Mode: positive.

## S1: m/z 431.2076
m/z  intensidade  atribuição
107.087  36
111.045  23
119.086  118  C9H11+
129.058  33
133.066  1000  C9H9O+
134.069  105
135.081  66  C9H11O+
151.076  22
368.869  38
C24H31O7+; most likely C24H30O7 as [M+H]+. No structure assigned. Class: Benzene and substituted derivatives. (p = 0.90). Observed at 5.7 min.

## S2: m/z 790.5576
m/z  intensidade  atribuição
184.074  1000  C5H15NO4P+
185.078  39
772.548  47
773.544  29
788.519  22
790.557  152  C42H81NO10P+ precursor
C42H81NO10P+; most likely C42H80NO10P as [M+H]+. No structure assigned. Class: Glycerophospholipids. (p = 0.93). Observed at 8.3 min.

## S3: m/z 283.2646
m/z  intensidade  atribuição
81.069  557
83.087  540  C6H11+
93.071  734  C7H9+
95.086  560  C7H11+
97.101  680  C7H13+
107.086  597  C8H11+
109.101  648  C8H13+
121.102  686  C9H13+
135.118  1000  C10H15+
149.136  897
Composition C18H35O2+; not identified further. (p = 1.00). Observed at 8.5 min.

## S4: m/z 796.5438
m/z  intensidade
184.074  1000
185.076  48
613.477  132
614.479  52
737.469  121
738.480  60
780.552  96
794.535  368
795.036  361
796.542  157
Composition C42H80NNaO9P+; not identified further. Class: Glycerophospholipids. This ion alone may not settle the call. (p = 0.90). Observed at 9.1 min.

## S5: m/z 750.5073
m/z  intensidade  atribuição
184.074  476  C5H15NO4P+
185.077  42
279.263  27
359.253  30
747.169  45
747.471  63
747.552  32
748.499  41
750.510  1000  C42H73NO8P+ precursor
[M+H]+ of PC 34:6, C42H72NO8P (rule-based lipid annotation). Only the total of carbons and double bonds is known. Observed at 9.2 min.

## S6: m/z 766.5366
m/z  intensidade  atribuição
164.010  271
226.952  232
339.290  317  C21H39O3+
622.488  154
623.499  232
625.519  1000
626.523  511
629.489  117
727.464  227
763.506  130
Level 3: PE 38:5 | C43H76NO8P | [M+H]+. Sum composition; the individual chains are not resolved. Observed at 12.1 min.

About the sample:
Sample origin: Mus musculus
MS platform: impact
Preparation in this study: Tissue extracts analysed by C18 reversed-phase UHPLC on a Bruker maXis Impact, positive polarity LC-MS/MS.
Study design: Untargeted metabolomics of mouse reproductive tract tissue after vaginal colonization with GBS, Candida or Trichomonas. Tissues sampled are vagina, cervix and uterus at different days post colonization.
Method: C18 RP-UHPLC positive maXis Impact
Material: vagina
Treatment: Trichomonas colonization
Tags: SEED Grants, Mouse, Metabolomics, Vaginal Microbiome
